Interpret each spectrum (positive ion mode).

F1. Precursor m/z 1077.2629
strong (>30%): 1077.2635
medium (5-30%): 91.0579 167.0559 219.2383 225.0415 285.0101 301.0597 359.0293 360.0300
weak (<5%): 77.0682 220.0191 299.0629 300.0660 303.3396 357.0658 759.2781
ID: No annotation. It comes off at 722 s.

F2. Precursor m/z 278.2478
strong (>30%): 67.0549 [C5H7+] 81.0704 [C6H9+] 95.0860 [C7H11+] 109.1015 [C8H13+] 123.1170 [C9H15+] 243.2108 [C18H27+ (loss of H2O + NH3)] 261.2215 [C18H29O+ (loss of NH3)]
medium (5-30%): 69.0706 [C5H9+] 83.0862 [C6H11+] 93.0703 [C7H9+] 107.0858 [C8H11+] 121.1014 [C9H13+] 135.1170 [C10H15+] 147.1169 [C11H15+] 149.1325 [C11H17+] 163.1484 [C12H19+] 173.1327 278.2486 [C18H32NO+ precursor]
ID: Ion formula C18H32NO+; adduct and structure open. Class: Fatty Acyls. Confidence 0.98. It comes off at 723 s.

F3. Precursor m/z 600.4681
strong (>30%): 57.0706 [C4H9+] 89.0602 [C4H9O2+]
medium (5-30%): 71.0861 [C5H11+] 74.0970 85.1018 [C6H13+] 87.0443 [C4H7O2+] 133.0861 [C6H13O3+] 177.1116 [C8H17O4+] 250.2531 [C17H32N+] 264.2688 [C18H34N+] 332.2266
weak (<5%): 69.0705 [C5H9+] 81.0704 [C6H9+] 82.0656 95.0866 [C7H11+] 117.0913 [C6H13O2+] 224.2706 346.2397
ID: Ion formula C30H66NO10+; adduct and structure open. Class: Organooxygen compounds. Confidence 1.00. It comes off at 724 s.

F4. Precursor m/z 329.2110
strong (>30%): 187.1117 [C13H15O+]
medium (5-30%): 171.0805 [C12H11O+] 199.1118 [C14H15O+] 213.1274 [C15H17O+] 227.1431 [C16H19O+] 269.1897 [C19H25O+ (loss of C2H4O2)] 329.2109 [C21H29O3+ precursor]
ID: Ion formula C21H29O3+; adduct and structure open. Class: Prenol lipids. Confidence 1.00. It comes off at 727 s.

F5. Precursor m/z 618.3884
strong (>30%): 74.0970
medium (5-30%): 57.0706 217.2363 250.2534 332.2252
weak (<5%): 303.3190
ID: No annotation. It comes off at 730 s.

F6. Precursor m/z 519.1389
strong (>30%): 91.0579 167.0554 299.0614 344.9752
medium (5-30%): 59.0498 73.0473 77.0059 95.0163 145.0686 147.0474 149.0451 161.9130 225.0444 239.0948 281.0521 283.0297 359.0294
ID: Not annotated. It comes off at 731 s.

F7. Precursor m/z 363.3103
strong (>30%): 57.0705 [C4H9+] 89.0602
medium (5-30%): 71.0861 [C5H11+] 85.1017 [C6H13+] 133.0860 195.1233 [C8H19O5+]
weak (<5%): 107.0704 [C4H11O3+]
ID: [M+H]+, C20H42O5, CCCCCCCCCCCCOCCOCCOCCOCCO, 3,6,9,12-Tetraoxatetracosan-1-ol [level 2] Branching and double-bond position are not determined by this spectrum. It comes off at 731 s.

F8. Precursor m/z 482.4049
strong (>30%): 89.0602 133.0861
medium (5-30%): 57.0707 [C4H9+] 71.0860 [C5H11+] 74.0968 177.1132 191.8581 224.2758 237.8545 283.1758 [C12H27O7+] 468.3127
weak (<5%): 152.1911
ID: C25H56NO7+; most likely C25H52O7 as [M+NH4]+. No structure assigned. Class: Organooxygen compounds. Confidence 0.92. It comes off at 740 s.
Structure candidates for C25H52O7 [M+NH4]+, most likely first: CCCCCCCCCCCCCOCCOCCOCCOCCOCCOCCO (0.21); CCCCCCCCCCCC(C)OCCOCCOCCOCCOCCOCCO (in silico) (0.12); CC(C)CCCCCCCCCCOCCOCCOCCOCCOCCOCCO (0.03); other (0.64)

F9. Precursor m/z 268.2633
strong (>30%): 55.0549 [C4H7+] 57.0706 [C4H9+] 69.0705 [C5H9+] 71.0861 [C5H11+] 81.0704 [C6H9+] 83.0861 [C6H11+] 95.0860 [C7H11+] 97.1016 [C7H13+] 100.0761 [C5H10NO+] 233.2263 [C17H29+ (loss of H2O + NH3)] 268.2635 [C17H34NO+ precursor]
medium (5-30%): 109.1015 [C8H13+] 111.1171 [C8H15+] 114.0917 [C6H12NO+] 121.1014 [C9H13+] 135.1170 [C10H15+] 149.1327 251.2365
ID: Ion formula C17H34NO+; adduct and structure open. Class: Fatty Acyls. Confidence 1.00. It comes off at 741 s.

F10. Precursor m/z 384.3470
strong (>30%): 74.0970 [C4H12N+]
medium (5-30%): 57.0705 [C4H9+]
ID: Ion formula C23H46NO3+; adduct and structure open. Confidence 0.99. It comes off at 751 s.

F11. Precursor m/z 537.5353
strong (>30%): 256.2637 [C16H34NO+]
medium (5-30%): 57.0705 [C4H9+] 69.0706 [C5H9+] 71.0861 [C5H11+] 81.0703 [C6H9+] 83.0861 [C6H11+] 95.0860 [C7H11+] 97.1017 [C7H13+] 121.1014 [C9H13+] 135.1166 [C10H15+] 247.2422 [C18H31+] 265.2535 [C18H33O+] 282.2789 [C18H36NO+] 303.3192
weak (<5%): 88.0765 [C4H10NO+] 107.0857 [C8H11+] 114.0915 [C6H12NO+] 119.0862 [C9H11+]
ID: Ion formula C34H69N2O2+; adduct and structure open. Class: Fatty Acyls. Confidence 0.90. It comes off at 752 s.

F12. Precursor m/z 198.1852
strong (>30%): 55.0549 [C4H7+] 69.0705 [C5H9+] 81.0704 [C6H9+] 83.0861 [C6H11+] 97.1017 [C7H13+] 163.1481 [C12H19+ (loss of H2O + NH3)] 181.1585 [C12H21O+ (loss of NH3)] 198.1855 [C12H24NO+ precursor]
medium (5-30%): 57.0705 [C4H9+] 71.0860 [C5H11+] 86.0606 [C4H8NO+] 95.0859 [C7H11+] 97.0654 [C6H9O+] 100.0760 [C5H10NO+ (loss of C7H14)] 107.0859 [C8H11+ (loss of C4H13NO)] 111.0807 [C7H11O+ (loss of C5H13N)] 114.0915 [C6H12NO+ (loss of C6H12)] 121.1015 [C9H13+ (loss of C3H11NO)]
ID: Ion formula C12H24NO+; adduct and structure open. Confidence 1.00. It comes off at 753 s.
Structure candidates for C12H25NO2 [M+H-H2O]+, most likely first: 3-hydroxydodecanamide, CCCCCCCCCC(O)CC(N)=O (0.07); CCCCCCC(O)CCCCC(N)=O (in silico) (0.03); other (0.90)

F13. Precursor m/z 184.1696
strong (>30%): 57.0705 [C4H9+] 69.0705 [C5H9+] 83.0861 [C6H11+] 149.1326 [C11H17+ (loss of H2O + NH3)] 167.1430 [C11H19O+ (loss of NH3)] 184.1698 [C11H22NO+ precursor]
medium (5-30%): 55.0549 [C4H7+] 81.0704 [C6H9+] 86.0606 [C4H8NO+ (loss of C7H14)] 93.0704 [C7H9+ (loss of C4H13NO)] 95.0861 [C7H11+ (loss of C4H11NO)] 97.0652 [C6H9O+ (loss of C5H13N)] 100.0760 [C5H10NO+ (loss of C6H12)] 107.0858 [C8H11+ (loss of C3H11NO)] 109.1015 [C8H13+ (loss of C3H9NO)] 111.0809 [C7H11O+ (loss of C4H11N)] 114.0916 [C6H12NO+ (loss of C5H10)] 125.1324 [C9H17+ (loss of C2H5NO)]
ID: Ion formula C11H22NO+; adduct and structure open. Confidence 0.99. It comes off at 754 s.
Structure candidates for C11H23NO2 [M+H-H2O]+, most likely first: 3-hydroxyundecanamide, CCCCCCCCC(O)CC(N)=O (0.23); other (0.77)

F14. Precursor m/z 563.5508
strong (>30%): 57.0706 [C4H9+] 69.0705 [C5H9+] 71.0861 [C5H11+] 81.0704 [C6H9+] 83.0861 [C6H11+] 95.0860 [C7H11+] 97.1016 [C7H13+] 111.1171 [C8H15+] 114.0917 [C6H12NO+] 135.1169 [C10H15+] 247.2423 [C18H31+] 265.2526 [C18H33O+] 282.2791 [C18H36NO+]
medium (5-30%): 97.0653 [C6H9O+] 100.0762 [C5H10NO+] 109.1016 [C8H13+] 121.1014 [C9H13+] 149.1327 [C11H17+]
ID: Ion formula C36H71N2O2+; adduct and structure open. Confidence 1.00. It comes off at 755 s.

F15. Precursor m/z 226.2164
strong (>30%): 57.0706 [C4H9+] 69.0705 [C5H9+] 83.0861 [C6H11+] 97.1016 [C7H13+] 135.1170 191.1793 [C14H23+ (loss of H2O + NH3)] 209.1900 [C14H25O+ (loss of NH3)] 226.2165 [C14H28NO+ precursor]
medium (5-30%): 55.0549 [C4H7+] 71.0861 [C5H11+] 81.0704 [C6H9+] 95.0859 [C7H11+] 100.0760 [C5H10NO+] 109.1014 [C8H13+] 111.0808 [C7H11O+] 111.1171 [C8H15+] 114.0915 [C6H12NO+] 121.1013 [C9H13+]
ID: Ion formula C14H28NO+; adduct and structure open. Confidence 1.00. It comes off at 755 s.

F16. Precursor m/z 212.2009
strong (>30%): 55.0550 [C4H7+] 57.0705 [C4H9+] 69.0706 [C5H9+] 81.0704 [C6H9+] 83.0861 [C6H11+] 95.0860 [C7H11+] 97.1016 [C7H13+] 100.0761 [C5H10NO+] 114.0916 [C6H12NO+ (loss of C7H14)] 121.1012 177.1638 [C13H21+ (loss of H2O + NH3)] 195.1745 [C13H23O+ (loss of NH3)] 212.2009 [C13H26NO+ precursor]
medium (5-30%): 71.0862 [C5H11+] 97.0652 [C6H9O+] 111.0807 [C7H11O+] 111.1173 [C8H15+] 135.1166 [C10H15+ (loss of C3H11NO)]
ID: Ion formula C13H26NO+; adduct and structure open. Confidence 1.00. It comes off at 755 s.

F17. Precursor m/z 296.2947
strong (>30%): 55.0549 [C4H7+] 57.0706 [C4H9+] 69.0705 [C5H9+] 71.0861 [C5H11+] 81.0704 [C6H9+] 83.0860 [C6H11+] 95.0859 [C7H11+] 97.1016 [C7H13+] 100.0760 [C5H10NO+] 111.1172 [C8H15+] 121.1015 [C9H13+] 135.1172 [C10H15+] 261.2563 296.2948 [C19H38NO+ precursor]
medium (5-30%): 97.0653 [C6H9O+] 109.1016 [C8H13+] 111.0806 [C7H11O+] 114.0913 [C6H12NO+]
ID: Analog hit: FA 18:1 amide | [M+H]+ | delta +14.0157 | +CH2. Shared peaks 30, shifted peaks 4. So [M+H]+ of C19H37NO. Suggests one more CH2 (methylated form or homolog). It comes off at 770 s.

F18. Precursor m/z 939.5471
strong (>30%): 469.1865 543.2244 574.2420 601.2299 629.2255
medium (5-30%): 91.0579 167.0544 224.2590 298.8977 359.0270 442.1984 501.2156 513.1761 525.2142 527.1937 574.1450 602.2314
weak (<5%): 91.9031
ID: Unassigned. It comes off at 780 s.

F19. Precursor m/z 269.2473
strong (>30%): 55.0549 [C4H7+] 57.0705 [C4H9+] 67.0548 [C5H7+] 69.0705 [C5H9+] 71.0861 [C5H11+] 81.0704 [C6H9+] 83.0860 [C6H11+] 93.0703 [C7H9+] 95.0859 [C7H11+] 97.0652 [C6H9O+] 97.1016 [C7H13+] 107.0858 [C8H11+] 109.1015 [C8H13+] 121.1013 [C9H13+] 135.1169 [C10H15+] 149.1325 219.2107 [C16H27+ (loss of CH6O2)]
medium (5-30%): 111.1170 [C8H15+]
ID: Ion formula C17H33O2+; adduct and structure open. Class: Fatty Acyls. Confidence 1.00. It comes off at 798 s.
Structure candidates for C17H34O3 [M+H-H2O]+, most likely first: methyl 7-hydroxyhexadecanoate, CCCCCCCCCC(O)CCCCCC(=O)OC (0.07); methyl 10-hydroxyhexadecanoate, CCCCCCC(O)CCCCCCCCC(=O)OC (0.07); methyl 8-hydroxyhexadecanoate, CCCCCCCCC(O)CCCCCCC(=O)OC (0.06); methyl 6-hydroxyhexadecanoate, CCCCCCCCCCC(O)CCCCC(=O)OC (0.05); methyl 9-hydroxyhexadecanoate, CCCCCCCC(O)CCCCCCCC(=O)OC (0.03); other (0.72)

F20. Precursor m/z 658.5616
strong (>30%): 84.0449 [C4H6NO+] 102.0554 [C4H8NO2+]
medium (5-30%): 57.0705 [C4H9+] 69.0706 [C5H9+] 81.0704 [C6H9+] 83.0863 [C6H11+] 85.0290 [C4H5O2+] 98.0604 [C5H8NO+] 114.0550 [C5H8NO2+] 116.0707 [C5H10NO2+] 132.0654 [C5H10NO3+] 262.2526 300.2883 322.2742 [C20H36NO2+] 340.2844 358.2953 [C20H40NO4+] 622.5389 640.5463
ID: C38H76NO7+; most likely C38H75NO7 as [M+H]+. No structure assigned. Confidence 0.98. It comes off at 805 s.

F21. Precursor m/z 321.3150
strong (>30%): 55.0549 [C4H7+] 57.0705 [C4H9+] 67.0549 [C5H7+] 69.0705 [C5H9+] 81.0704 [C6H9+] 83.0861 [C6H11+] 95.0860 [C7H11+] 97.1016 [C7H13+] 109.1016 [C8H13+] 111.1171 [C8H15+] 321.3150 [C22H41O+ precursor]
medium (5-30%): 71.0862 [C5H11+] 93.0705 [C7H9+] 121.1013 [C9H13+] 123.1171 [C9H15+] 135.1170 [C10H15+] 149.1325 [C11H17+] 303.3051 [C22H39+ (loss of H2O)]
ID: Ion formula C22H41O+; adduct and structure open. Class: Fatty Acyls. Confidence 1.00. It comes off at 834 s.

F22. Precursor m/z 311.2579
strong (>30%): 55.0549 [C4H7+] 57.0342 [C3H5O+] 57.0705 [C4H9+] 67.0549 [C5H7+] 69.0705 [C5H9+] 81.0704 [C6H9+] 83.0861 [C6H11+] 93.0703 [C7H9+] 95.0860 [C7H11+] 97.1015 [C7H13+] 121.1014 [C9H13+] 135.1170 [C10H15+] 311.2579 [C19H35O3+ precursor]
medium (5-30%): 71.0861 [C5H11+] 79.0550 [C6H7+] 97.0653 [C6H9O+] 107.0857 [C8H11+] 109.1015 [C8H13+]
ID: Ion formula C19H35O3+; adduct and structure open. Class: Glycerolipids. Confidence 1.00. It comes off at 863 s.

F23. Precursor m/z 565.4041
strong (>30%): 133.0650 [C9H9O+] 203.1436 [C14H19O+]
medium (5-30%): 69.0703 [C5H9+] 95.0859 [C7H11+] 105.0705 [C8H9+] 119.0858 [C9H11+] 137.1454 139.1108 145.1009 [C11H13+] 147.1167 [C11H15+] 157.1014 [C12H13+] 159.1159 163.1120 [C11H15O+] 171.1174 [C13H15+] 185.1319 303.3334 351.8721 353.1339
ID: [M+H]+ of C40H52O2: Canthaxanthin (Euglenanone), CC(C=CC=C(C)C=CC1=C(C)C(=O)CCC1(C)C)=CC=CC=C(C)C=CC=C(C)C=CC1=C(C)C(=O)CCC1(C)C, or an isomer much like it. Class: Prenol lipids. Confidence 0.96. It comes off at 872 s.
Structure candidates for C40H52O2 [M+H]+, most likely first: Canthaxanthin (Euglenanone), CC(C=CC=C(C)C=CC1=C(C)C(=O)CCC1(C)C)=CC=CC=C(C)C=CC=C(C)C=CC1=C(C)C(=O)CCC1(C)C (0.40); CC(C=CC=C(C)C=CC1=CC(=O)C(C)CC1(C)C)=CC=CC=C(C)C=CC=C(C)C=CC1=C(C)C(=O)CCC1(C)C (0.06); CC(C=CC=C(C)C=CC1=C(C)C(=O)CCC1(C)C)=CC=CC=C(C)C=CC=C(C)C=CC1=C(C)CCC(=O)C1(C)C (0.03); CC(C)=CCC(=O)C(C)=CC=CC(C)=CC=CC(C)=CC=CC=C(C)C=CC=C(C)C=CC1=C(C)C(=O)CCC1(C)C (0.03); other (0.48)

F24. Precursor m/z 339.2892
strong (>30%): 55.0550 [C4H7+] 57.0342 [C3H5O+] 57.0706 [C4H9+] 67.0550 [C5H7+] 69.0705 [C5H9+] 81.0705 [C6H9+] 83.0861 [C6H11+] 95.0860 [C7H11+] 97.1017 [C7H13+] 109.1016 [C8H13+] 121.1013 [C9H13+] 339.2896 [C21H39O3+ precursor]
medium (5-30%): 71.0862 [C5H11+] 79.0546 [C6H7+] 93.0703 [C7H9+] 107.0861 [C8H11+] 135.1169 [C10H15+] 149.1324 [C11H17+]
ID: Ion formula C21H39O3+; adduct and structure open. Class: Glycerolipids. Confidence 1.00. It comes off at 888 s.

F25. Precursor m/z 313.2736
strong (>30%): 57.0342 [C3H5O+] 57.0706 [C4H9+] 71.0861 [C5H11+] 85.1017 [C6H13+] 95.0860 [C7H11+] 313.2734 [C19H37O3+ precursor]
medium (5-30%): 55.0550 [C4H7+] 67.0549 [C5H7+] 69.0705 [C5H9+] 81.0704 [C6H9+] 83.0860 [C6H11+] 89.0601 97.1018 [C7H13+] 103.0755 [C5H11O2+] 109.1015 [C8H13+] 123.1172 [C9H15+] 217.1873 257.2477 [C16H33O2+ (loss of C3H4O)]
ID: Ion formula C19H37O3+; adduct and structure open. Class: Glycerolipids. Confidence 1.00. It comes off at 893 s.

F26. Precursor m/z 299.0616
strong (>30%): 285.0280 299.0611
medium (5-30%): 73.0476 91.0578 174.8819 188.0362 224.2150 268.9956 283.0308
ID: Not annotated. It comes off at 961 s.

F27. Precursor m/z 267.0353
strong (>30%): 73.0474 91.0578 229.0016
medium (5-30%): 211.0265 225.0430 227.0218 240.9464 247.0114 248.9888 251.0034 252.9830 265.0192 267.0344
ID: Not annotated. It comes off at 976 s.

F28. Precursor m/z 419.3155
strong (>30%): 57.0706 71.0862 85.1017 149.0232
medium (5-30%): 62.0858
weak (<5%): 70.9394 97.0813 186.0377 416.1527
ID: Unknown. It comes off at 983 s.

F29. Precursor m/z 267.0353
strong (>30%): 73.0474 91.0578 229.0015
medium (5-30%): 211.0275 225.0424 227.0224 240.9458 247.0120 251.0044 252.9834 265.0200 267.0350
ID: Unassigned. It comes off at 987 s.

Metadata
Sample origin: Mastigocladus laminosus SAG 4.840
Acquired on: Q Exactive HF
Setting: shaking flask culture
Extract: solid phase extraction
Material: culture supernatant
Dataset: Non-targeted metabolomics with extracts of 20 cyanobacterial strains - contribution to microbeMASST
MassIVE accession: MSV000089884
